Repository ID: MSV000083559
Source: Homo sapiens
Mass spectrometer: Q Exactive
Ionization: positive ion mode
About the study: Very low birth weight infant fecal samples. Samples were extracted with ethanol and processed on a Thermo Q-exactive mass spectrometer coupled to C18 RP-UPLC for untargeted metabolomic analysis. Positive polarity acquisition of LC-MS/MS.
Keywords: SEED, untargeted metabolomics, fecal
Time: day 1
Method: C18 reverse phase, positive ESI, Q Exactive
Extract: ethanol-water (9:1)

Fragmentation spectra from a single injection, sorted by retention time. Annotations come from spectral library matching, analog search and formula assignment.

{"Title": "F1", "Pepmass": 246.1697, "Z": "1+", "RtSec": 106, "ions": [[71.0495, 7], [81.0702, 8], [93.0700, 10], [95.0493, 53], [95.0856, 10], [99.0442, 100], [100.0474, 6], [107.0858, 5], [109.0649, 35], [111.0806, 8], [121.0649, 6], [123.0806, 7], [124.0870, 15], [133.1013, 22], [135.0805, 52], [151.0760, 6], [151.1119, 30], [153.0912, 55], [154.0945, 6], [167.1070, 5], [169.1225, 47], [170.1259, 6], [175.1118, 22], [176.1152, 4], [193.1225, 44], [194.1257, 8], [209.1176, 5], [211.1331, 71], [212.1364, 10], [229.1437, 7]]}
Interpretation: Composition C12H24NO4+; not identified further.
Peaks: m/z 229.1437 C12H21O4+ (loss of NH3); m/z 211.1331 C12H19O3+ (loss of H2O + NH3); m/z 193.1225 C12H17O2+ (loss of 2 H2O + NH3); m/z 175.1118 C12H15O+ (loss of H9NO3); m/z 169.1225 C10H17O2+ (loss of C2H7NO2); m/z 167.1070 C10H15O2+ (loss of C2H9NO2); m/z 153.0912 C9H13O2+ (loss of C3H11NO2); m/z 151.1119 C10H15O+ (loss of C2H9NO3); m/z 151.0760 C9H11O2+ (loss of C3H13NO2); m/z 135.0805 C9H11O+ (loss of C3H13NO3); m/z 133.1013 C10H13+ (loss of C2H11NO4); m/z 123.0806 C8H11O+ (loss of C4H13NO3); m/z 121.0649 C8H9O+ (loss of C4H15NO3); m/z 111.0806 C7H11O+ (loss of C5H13NO3); m/z 109.0649 C7H9O+ (loss of C5H15NO3); m/z 107.0858 C8H11+ (loss of C4H13NO4); m/z 99.0442 C5H7O2+ (loss of C7H17NO2); m/z 95.0856 C7H11+ (loss of C5H13NO4); m/z 95.0493 C6H7O+ (loss of C6H17NO3); m/z 93.0700 C7H9+ (loss of C5H15NO4); m/z 81.0702 C6H9+ (loss of C6H15NO4); m/z 71.0495 C4H7O+ (loss of C8H17NO3)

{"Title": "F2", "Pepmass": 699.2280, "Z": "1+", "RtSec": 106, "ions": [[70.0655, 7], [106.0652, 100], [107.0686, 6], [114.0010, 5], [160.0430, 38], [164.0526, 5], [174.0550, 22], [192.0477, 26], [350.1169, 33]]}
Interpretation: Composition C32H39N6O8S2+; not identified further. Likely class: Lactams.
Chance of each structure: Ampicillin, CC1(C)SC2C(NC(=O)C(N)c3ccccc3)C(=O)N2C1C(=O)O as [2M+H]+ 0.30; CC1(C)SC(C(NC(=O)C(N)c2ccccc2)C(=O)NC(C(=O)NC2C(=O)N3C2SC(C)(C)C3C(=O)O)c2ccccc2)NC1C(=O)O as [M+H]+ 0.12; something else 0.58
Peaks: m/z 192.0477 C10H10NOS+; m/z 174.0550 C10H8NO2+; m/z 164.0526 C9H10NS+; m/z 160.0430 C6H10NO2S+; m/z 114.0010 C4H4NOS+; m/z 106.0652 C7H8N+; m/z 70.0655 C4H8N+

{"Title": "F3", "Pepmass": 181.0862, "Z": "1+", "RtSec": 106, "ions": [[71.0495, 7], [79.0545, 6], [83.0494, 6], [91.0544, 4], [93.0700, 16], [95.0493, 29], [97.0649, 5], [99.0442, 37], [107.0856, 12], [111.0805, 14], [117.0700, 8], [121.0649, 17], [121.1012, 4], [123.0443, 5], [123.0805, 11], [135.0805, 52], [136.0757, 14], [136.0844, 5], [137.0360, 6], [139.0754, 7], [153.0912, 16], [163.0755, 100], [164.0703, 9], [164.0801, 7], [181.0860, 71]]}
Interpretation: Composition C10H13O3+; not identified further.
Peaks: m/z 181.0860 precursor; m/z 163.0755 C10H11O2+ (loss of H2O); m/z 153.0912 C9H13O2+ (loss of CO); m/z 139.0754 C8H11O2+ (loss of C2H2O); m/z 135.0805 C9H11O+ (loss of CH2O2); m/z 123.0805 C8H11O+ (loss of C2H2O2); m/z 123.0443 C7H7O2+ (loss of C3H6O); m/z 121.0649 C8H9O+ (loss of C2H4O2); m/z 117.0700 C9H9+ (loss of CH2O2 + H2O); m/z 111.0805 C7H11O+ (loss of C3H2O2); m/z 107.0856 C8H11+ (loss of C2H2O3); m/z 99.0442 C5H7O2+ (loss of C5H6O); m/z 97.0649 C6H9O+ (loss of C4H4O2); m/z 95.0493 C6H7O+ (loss of C4H6O2); m/z 93.0700 C7H9+ (loss of C3H4O3); m/z 91.0544 C7H7+ (loss of C3H6O3); m/z 83.0494 C5H7O+ (loss of C5H6O2); m/z 79.0545 C6H7+ (loss of C4H6O3); m/z 71.0495 C4H7O+ (loss of C6H6O2)

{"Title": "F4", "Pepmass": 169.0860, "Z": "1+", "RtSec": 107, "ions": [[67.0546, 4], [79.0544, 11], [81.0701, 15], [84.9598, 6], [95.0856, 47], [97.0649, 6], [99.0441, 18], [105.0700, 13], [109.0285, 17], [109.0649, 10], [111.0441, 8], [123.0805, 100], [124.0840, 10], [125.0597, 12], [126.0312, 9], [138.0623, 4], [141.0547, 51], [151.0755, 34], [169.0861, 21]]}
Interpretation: Composition C9H13O3+; not identified further.
Peaks: m/z 169.0861 precursor; m/z 151.0755 C9H11O2+ (loss of H2O); m/z 141.0547 C7H9O3+ (loss of C2H4); m/z 125.0597 C7H9O2+ (loss of C2H4O); m/z 123.0805 C8H11O+ (loss of CH2O2); m/z 111.0441 C6H7O2+ (loss of C3H6O); m/z 109.0649 C7H9O+ (loss of C2H4O2); m/z 109.0285 C6H5O2+ (loss of C3H8O); m/z 105.0700 C8H9+ (loss of CH2O2 + H2O); m/z 99.0441 C5H7O2+ (loss of C4H6O); m/z 97.0649 C6H9O+ (loss of C3H4O2); m/z 95.0856 C7H11+ (loss of C2H2O3); m/z 81.0701 C6H9+ (loss of C3H4O3); m/z 79.0544 C6H7+ (loss of C3H6O3); m/z 67.0546 C5H7+ (loss of C4H6O3)

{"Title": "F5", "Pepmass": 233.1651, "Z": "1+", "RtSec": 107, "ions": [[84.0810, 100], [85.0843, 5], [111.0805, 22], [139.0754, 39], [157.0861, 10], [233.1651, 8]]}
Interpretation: C14H21N2O+; most likely C14H20N2O as [M+H]+. No structure assigned. Likely class: Carboxylic acids and derivatives.
Chance of each structure for C14H20N2O [M+H]+: Cc1cccc(C)c1NC(=O)C1CCCCN1 0.38; CCC(=O)N(c1ccccc1)C1CCNCC1 0.18; Pyrrocaine, Cc1cccc(C)c1NC(=O)CN1CCCC1 0.11; something else 0.33
Peaks: m/z 233.1651 precursor; m/z 111.0805 C7H11O+ (loss of C7H10N2); m/z 84.0810 C5H10N+ (loss of C9H11NO)

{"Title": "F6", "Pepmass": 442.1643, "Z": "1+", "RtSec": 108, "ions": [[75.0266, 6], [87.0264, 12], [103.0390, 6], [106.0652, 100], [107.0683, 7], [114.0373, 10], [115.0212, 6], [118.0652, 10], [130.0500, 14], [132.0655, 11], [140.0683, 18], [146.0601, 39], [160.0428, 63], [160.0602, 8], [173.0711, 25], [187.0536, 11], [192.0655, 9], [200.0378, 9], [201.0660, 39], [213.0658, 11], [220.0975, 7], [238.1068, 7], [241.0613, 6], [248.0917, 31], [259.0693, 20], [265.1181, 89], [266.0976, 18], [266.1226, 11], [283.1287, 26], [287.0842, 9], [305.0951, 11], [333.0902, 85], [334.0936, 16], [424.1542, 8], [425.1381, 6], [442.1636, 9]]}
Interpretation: C19H28N3O7S+; most likely C19H27N3O7S as [M+H]+. No structure assigned. Likely class: Carboxylic acids and derivatives.
Chance of each structure for C19H27N3O7S [M+H]+: CC1(C)SC(C(NC(=O)C(N)c2ccccc2)C(=O)OCC(O)CO)NC1C(=O)O (in silico) 0.17; CC1(C)SC(C(NC(=O)C(N)c2ccccc2)C(=O)O)NC1C(=O)OCC(O)CO (in silico) 0.03; something else 0.80
Peaks: m/z 442.1636 precursor; m/z 425.1381 C19H25N2O7S+ (loss of NH3); m/z 424.1542 C19H26N3O6S+ (loss of H2O); m/z 333.0902 C16H17N2O4S+ (loss of C3H11NO3); m/z 305.0951 C15H17N2O3S+ (loss of C4H11NO4); m/z 283.1287 C13H19N2O5+ (loss of C6H9NO2S); m/z 266.0976 C8H16N3O7+ (loss of C11H12S); m/z 265.1181 C13H17N2O4+ (loss of C6H11NO3S); m/z 259.0693 C10H13NO7+•; m/z 248.0917 C13H14NO4+ (loss of C6H14N2O3S); m/z 241.0613 C13H9N2O3+; m/z 238.1068 C12H16NO4+; m/z 220.0975 C12H14NO3+; m/z 213.0658 C12H9N2O2+; m/z 201.0660 C11H9N2O2+; m/z 200.0378 C8H10NO3S+; m/z 192.0655 C10H10NO3+; m/z 173.0711 C10H9N2O+; m/z 160.0602 C6H10NO4+; m/z 160.0428 C6H10NO2S+; m/z 146.0601 C9H8NO+; m/z 132.0655 C5H10NO3+; m/z 130.0500 C5H8NO3+; m/z 118.0652 C8H8N+; m/z 115.0212 C5H7OS+; m/z 114.0373 C5H8NS+; m/z 106.0652 C7H8N+; m/z 103.0390 C4H7O3+; m/z 87.0264 C4H7S+; m/z 75.0266 C3H7S+

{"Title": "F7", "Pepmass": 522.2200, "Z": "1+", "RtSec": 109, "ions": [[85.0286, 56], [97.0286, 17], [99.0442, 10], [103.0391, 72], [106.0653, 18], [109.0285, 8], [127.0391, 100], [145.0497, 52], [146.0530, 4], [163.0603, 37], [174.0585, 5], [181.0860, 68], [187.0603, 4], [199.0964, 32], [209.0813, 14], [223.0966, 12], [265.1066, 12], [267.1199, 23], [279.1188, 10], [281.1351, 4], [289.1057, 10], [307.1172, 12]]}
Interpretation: C22H36NO13+; most likely C22H32O13 as [M+NH4]+. No structure assigned.
Peaks: m/z 265.1066 C14H17O5+; m/z 223.0966 C12H15O4+; m/z 209.0813 C11H13O4+; m/z 199.0964 C10H15O4+; m/z 187.0603 C8H11O5+; m/z 181.0860 C10H13O3+; m/z 163.0603 C6H11O5+; m/z 145.0497 C6H9O4+; m/z 127.0391 C6H7O3+; m/z 109.0285 C6H5O2+; m/z 103.0391 C4H7O3+; m/z 99.0442 C5H7O2+; m/z 97.0286 C5H5O2+; m/z 85.0286 C4H5O2+

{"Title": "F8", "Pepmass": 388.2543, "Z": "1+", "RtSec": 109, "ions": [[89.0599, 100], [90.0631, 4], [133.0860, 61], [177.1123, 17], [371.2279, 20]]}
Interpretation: [M+NH4]+ of C16H34O9: Octaethylene glycol, OCCOCCOCCOCCOCCOCCOCCOCCO. Likely class: Organooxygen compounds.
Chance of each structure for C16H34O9 [M+NH4]+: Octaethylene glycol, OCCOCCOCCOCCOCCOCCOCCOCCO 0.90; something else 0.10
Peaks: m/z 371.2279 C16H35O9+ (loss of NH3); m/z 177.1123 C8H17O4+ from *CCOCCOCCOCCO; m/z 133.0860 C6H13O3+ from *CCOCCOCCO; m/z 89.0599 C4H9O2+ from *CCOCCO

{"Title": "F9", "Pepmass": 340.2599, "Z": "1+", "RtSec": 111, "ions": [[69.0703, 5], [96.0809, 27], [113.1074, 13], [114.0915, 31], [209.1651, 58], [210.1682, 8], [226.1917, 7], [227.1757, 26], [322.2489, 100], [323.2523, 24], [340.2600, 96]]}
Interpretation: Composition C18H34N3O3+; not identified further. Likely class: Lactams.
Peaks: m/z 340.2600 precursor; m/z 322.2489 C18H32N3O2+ (loss of H2O); m/z 227.1757 C12H23N2O2+ (loss of C6H11NO); m/z 226.1917 C12H24N3O+ (loss of C6H10O2); m/z 209.1651 C12H21N2O+ (loss of C6H13NO2); m/z 114.0915 C6H12NO+; m/z 113.1074 C6H13N2+; m/z 96.0809 C6H10N+; m/z 69.0703 C5H9+

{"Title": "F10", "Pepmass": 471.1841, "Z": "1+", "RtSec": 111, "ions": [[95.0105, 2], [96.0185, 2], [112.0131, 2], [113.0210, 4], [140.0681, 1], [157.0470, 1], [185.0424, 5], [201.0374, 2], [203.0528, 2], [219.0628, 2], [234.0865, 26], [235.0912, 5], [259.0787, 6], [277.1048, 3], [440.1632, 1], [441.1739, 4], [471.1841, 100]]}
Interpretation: C20H32NaO11+; most likely C20H32O11 as [M+Na]+. No structure assigned. Likely class: Benzene and substituted derivatives.
Chance of each structure for C20H32O11 [M+Na]+: COc1cc(CCCO)cc(OC)c1OC(CO)COC1OC(CO)C(O)C(O)C1O (in silico) 0.19; COc1cc(OC(CO)COC2OC(CO)C(O)C(O)C2O)c(OC)cc1CCCO 0.13; something else 0.68
Peaks: m/z 471.1841 precursor; m/z 441.1739 C19H30NaO10+ (loss of CH2O); m/z 277.1048 C13H18NaO5+ (loss of C7H14O6); m/z 259.0787 C9H16NaO7+; m/z 234.0865 C11H15NaO4+•; m/z 219.0628 C10H12NaO4+; m/z 203.0528 C6H12NaO6+; m/z 201.0374 C6H10NaO6+; m/z 185.0424 C6H10NaO5+; m/z 157.0470 C5H10NaO4+; m/z 113.0210 C3H6NaO3+; m/z 95.0105 C3H4NaO2+

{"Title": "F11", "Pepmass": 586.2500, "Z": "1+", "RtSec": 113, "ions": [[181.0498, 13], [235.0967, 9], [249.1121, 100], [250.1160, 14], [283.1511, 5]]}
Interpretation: C27H40NO13+; most likely C27H36O13 as [M+NH4]+. No structure assigned. Likely class: Lignan glycosides.
Peaks: m/z 249.1121 C14H17O4+; m/z 235.0967 C13H15O4+; m/z 181.0498 C9H9O4+

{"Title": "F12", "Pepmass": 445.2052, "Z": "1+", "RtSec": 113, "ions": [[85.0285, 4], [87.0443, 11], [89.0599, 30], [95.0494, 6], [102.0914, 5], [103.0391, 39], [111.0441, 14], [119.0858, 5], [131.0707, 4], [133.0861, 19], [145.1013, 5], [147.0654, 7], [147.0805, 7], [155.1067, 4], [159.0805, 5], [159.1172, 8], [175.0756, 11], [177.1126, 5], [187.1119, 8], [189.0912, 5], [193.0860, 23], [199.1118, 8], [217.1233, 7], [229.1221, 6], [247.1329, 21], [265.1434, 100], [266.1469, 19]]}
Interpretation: Level 3: C21H32O10 | [M+H]+ | CC(C=CC1(O)C2(C)COC1(C)CC(OC1OC(CO)C(O)C(O)C1O)C2)=CC(=O)O or isomer. Compound class: Lipids and lipid-like molecules > Prenol lipids.
Peaks: m/z 265.1434 C15H21O4+ (loss of C6H12O6); m/z 247.1329 C15H19O3+ (loss of C6H14O7); m/z 229.1221 C15H17O2+; m/z 217.1233 C14H17O2+; m/z 199.1118 C14H15O+; m/z 193.0860 C11H13O3+; m/z 189.0912 C12H13O2+; m/z 187.1119 C13H15O+; m/z 175.0756 C11H11O2+; m/z 159.1172 C12H15+; m/z 159.0805 C11H11O+; m/z 147.0805 C10H11O+; m/z 145.1013 C11H13+; m/z 119.0858 C9H11+; m/z 111.0441 C6H7O2+; m/z 95.0494 C6H7O+; m/z 85.0285 C4H5O2+

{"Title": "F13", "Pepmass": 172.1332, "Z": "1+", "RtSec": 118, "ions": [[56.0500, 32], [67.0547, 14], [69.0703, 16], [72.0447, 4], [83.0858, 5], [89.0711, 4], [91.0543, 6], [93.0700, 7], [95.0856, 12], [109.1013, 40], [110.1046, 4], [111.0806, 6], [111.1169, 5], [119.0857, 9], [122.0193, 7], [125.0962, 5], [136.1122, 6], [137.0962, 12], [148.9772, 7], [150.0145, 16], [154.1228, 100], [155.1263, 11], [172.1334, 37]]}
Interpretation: Composition C9H18NO2+; not identified further.
Peaks: m/z 172.1334 precursor; m/z 154.1228 C9H16NO+ (loss of H2O); m/z 137.0962 C9H13O+ (loss of H2O + NH3); m/z 136.1122 C9H14N+ (loss of 2 H2O); m/z 125.0962 C8H13O+ (loss of CH5NO); m/z 119.0857 C9H11+ (loss of 2 H2O + NH3); m/z 111.1169 C8H15+ (loss of CH3NO2); m/z 111.0806 C7H11O+ (loss of C2H7NO); m/z 109.1013 C8H13+ (loss of CH5NO2); m/z 95.0856 C7H11+ (loss of C2H7NO2); m/z 93.0700 C7H9+ (loss of C2H9NO2); m/z 91.0543 C7H7+ (loss of C2H11NO2); m/z 83.0858 C6H11+ (loss of C3H7NO2); m/z 72.0447 C3H6NO+ (loss of C6H12O); m/z 69.0703 C5H9+ (loss of C4H9NO2); m/z 67.0547 C5H7+ (loss of C4H11NO2); m/z 56.0500 C3H6N+ (loss of C6H12O2)

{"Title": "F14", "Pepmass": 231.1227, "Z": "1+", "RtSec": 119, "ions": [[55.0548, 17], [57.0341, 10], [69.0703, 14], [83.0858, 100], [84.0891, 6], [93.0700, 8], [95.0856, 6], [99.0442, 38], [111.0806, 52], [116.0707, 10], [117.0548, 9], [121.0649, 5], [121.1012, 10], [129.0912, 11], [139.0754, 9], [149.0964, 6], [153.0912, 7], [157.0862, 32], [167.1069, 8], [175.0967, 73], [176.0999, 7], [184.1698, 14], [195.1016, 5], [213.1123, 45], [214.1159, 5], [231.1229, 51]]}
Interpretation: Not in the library, but it fragments like Suberyl glycine (O=C(O)CCCCCCC(=O)NCC(=O)O) offset by -0.9952 = +CH -N. So [M+H]+ of C11H18O5. The scaffold is a hypothesis.
Peaks: m/z 231.1229 precursor; m/z 213.1123 C11H17O4+ (loss of H2O); m/z 195.1016 C11H15O3+ (loss of 2 H2O); m/z 175.0967 C8H15O4+ (loss of C3H4O); m/z 167.1069 C10H15O2+ (loss of CH2O2 + H2O); m/z 157.0862 C8H13O3+ (loss of C3H6O2); m/z 149.0964 C10H13O+ (loss of CH6O4); m/z 139.0754 C8H11O2+ (loss of C3H8O3); m/z 129.0912 C7H13O2+ (loss of C4H6O3); m/z 121.0649 C8H9O+ (loss of C3H10O4); m/z 111.0806 C7H11O+ (loss of C4H8O4); m/z 95.0856 C7H11+ (loss of C4H8O5); m/z 93.0700 C7H9+ (loss of C4H10O5); m/z 83.0858 C6H11+ (loss of C5H8O5); m/z 69.0703 C5H9+ (loss of C6H10O5); m/z 55.0548 C4H7+ (loss of C7H12O5)

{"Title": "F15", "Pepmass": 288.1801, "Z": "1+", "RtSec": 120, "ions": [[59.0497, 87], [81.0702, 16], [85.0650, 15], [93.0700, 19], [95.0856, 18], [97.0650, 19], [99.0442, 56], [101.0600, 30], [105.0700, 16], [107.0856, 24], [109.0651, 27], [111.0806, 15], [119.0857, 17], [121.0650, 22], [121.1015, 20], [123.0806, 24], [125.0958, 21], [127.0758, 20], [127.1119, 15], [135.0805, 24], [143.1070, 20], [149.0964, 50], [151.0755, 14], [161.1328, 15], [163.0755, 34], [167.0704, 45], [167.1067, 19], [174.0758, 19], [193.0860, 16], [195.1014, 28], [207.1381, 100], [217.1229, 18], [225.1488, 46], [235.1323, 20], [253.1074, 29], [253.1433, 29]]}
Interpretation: C14H26NO5+; most likely C14H22O5 as [M+NH4]+. No structure assigned.
Peaks: m/z 253.1433 C14H21O4+ (loss of H2O + NH3); m/z 235.1323 C14H19O3+ (loss of 2 H2O + NH3); m/z 225.1488 C13H21O3+ (loss of CH5NO2); m/z 217.1229 C14H17O2+ (loss of H9NO3); m/z 207.1381 C13H19O2+ (loss of CH7NO3); m/z 195.1014 C11H15O3+ (loss of C3H11NO2); m/z 193.0860 C11H13O3+ (loss of C3H13NO2); m/z 174.0758 C7H12NO4+ (loss of C7H14O); m/z 167.1067 C10H15O2+ (loss of C4H11NO3); m/z 161.1328 C12H17+ (loss of C2H9NO5); m/z 151.0755 C9H11O2+ (loss of C5H15NO3); m/z 149.0964 C10H13O+ (loss of C4H13NO4); m/z 143.1070 C8H15O2+ (loss of C6H11NO3); m/z 135.0805 C9H11O+ (loss of C5H15NO4); m/z 127.1119 C8H15O+ (loss of C6H11NO4); m/z 127.0758 C7H11O2+ (loss of C7H15NO3); m/z 125.0958 C8H13O+ (loss of C6H13NO4); m/z 123.0806 C8H11O+ (loss of C6H15NO4); m/z 121.1015 C9H13+ (loss of C5H13NO5); m/z 121.0650 C8H9O+ (loss of C6H17NO4); m/z 119.0857 C9H11+ (loss of C5H15NO5); m/z 111.0806 C7H11O+ (loss of C7H15NO4); m/z 109.0651 C7H9O+ (loss of C7H17NO4); m/z 107.0856 C8H11+ (loss of C6H15NO5); m/z 105.0700 C8H9+ (loss of C6H17NO5); m/z 101.0600 C5H9O2+ (loss of C9H17NO3); m/z 99.0442 C5H7O2+ (loss of C9H19NO3); m/z 97.0650 C6H9O+ (loss of C8H17NO4); m/z 95.0856 C7H11+ (loss of C7H15NO5); m/z 93.0700 C7H9+ (loss of C7H17NO5); m/z 85.0650 C5H9O+; m/z 81.0702 C6H9+; m/z 59.0497 C3H7O+

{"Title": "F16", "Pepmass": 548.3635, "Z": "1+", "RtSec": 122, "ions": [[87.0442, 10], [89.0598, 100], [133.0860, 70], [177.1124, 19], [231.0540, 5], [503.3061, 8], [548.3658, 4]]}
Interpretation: C24H54NO12+; most likely C24H50O12 as [M+NH4]+. No structure assigned. Likely class: Organooxygen compounds.
Chance of each structure for C24H50O12 [M+NH4]+: CCOCCOCCOCCOCCOCCOCCOCCOCCOCCOCCOCCO (in silico) 0.13; something else 0.87
Peaks: m/z 548.3658 precursor; m/z 503.3061 C22H47O12+ (loss of C2H7N); m/z 177.1124 C8H17O4+; m/z 133.0860 C6H13O3+; m/z 89.0598 C4H9O2+; m/z 87.0442 C4H7O2+

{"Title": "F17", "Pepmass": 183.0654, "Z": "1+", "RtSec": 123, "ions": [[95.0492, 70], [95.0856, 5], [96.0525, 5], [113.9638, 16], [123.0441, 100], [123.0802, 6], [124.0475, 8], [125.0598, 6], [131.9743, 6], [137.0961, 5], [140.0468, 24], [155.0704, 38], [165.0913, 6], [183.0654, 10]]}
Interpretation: C9H11O4+; most likely C9H10O4 as [M+H]+. No structure assigned.
Chance of each structure for C9H10O4 [M+H]+: Syringaldehyde, COc1cc(C=O)cc(OC)c1O 0.28; 5-hydroxy-2,4-dimethoxybenzaldehyde, COc1cc(OC)c(C=O)cc1O 0.03; 4-hydroxy-2,5-dimethoxybenzaldehyde, COc1cc(C=O)c(OC)cc1O 0.03; something else 0.66
Peaks: m/z 183.0654 precursor; m/z 155.0704 C8H11O3+ (loss of CO); m/z 140.0468 C7H8O3+•; m/z 125.0598 C7H9O2+ (loss of C2H2O2); m/z 123.0441 C7H7O2+ (loss of C2H4O2); m/z 95.0856 C7H11+ (loss of C2O4); m/z 95.0492 C6H7O+ (loss of C3H4O3)

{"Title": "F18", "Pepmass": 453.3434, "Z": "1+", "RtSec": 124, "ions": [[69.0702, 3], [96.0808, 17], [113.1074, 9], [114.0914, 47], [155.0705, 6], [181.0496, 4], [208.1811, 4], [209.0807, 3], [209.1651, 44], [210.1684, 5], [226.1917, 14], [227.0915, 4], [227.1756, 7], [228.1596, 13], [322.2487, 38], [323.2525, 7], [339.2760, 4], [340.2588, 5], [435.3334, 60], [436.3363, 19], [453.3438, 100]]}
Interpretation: Composition C24H45N4O4+; not identified further. Likely class: Lactams.
Peaks: m/z 453.3438 precursor; m/z 435.3334 C24H43N4O3+ (loss of H2O); m/z 340.2588 C18H34N3O3+ (loss of C6H11NO); m/z 339.2760 C18H35N4O2+ (loss of C6H10O2); m/z 322.2487 C18H32N3O2+ (loss of C6H13NO2); m/z 228.1596 C12H22NO3+; m/z 227.1756 C12H23N2O2+; m/z 226.1917 C12H24N3O+; m/z 209.1651 C12H21N2O+; m/z 209.0807 C11H13O4+; m/z 208.1811 C12H22N3+; m/z 181.0496 C9H9O4+; m/z 155.0705 C8H11O3+; m/z 114.0914 C6H12NO+; m/z 113.1074 C6H13N2+; m/z 96.0808 C6H10N+; m/z 69.0702 C5H9+
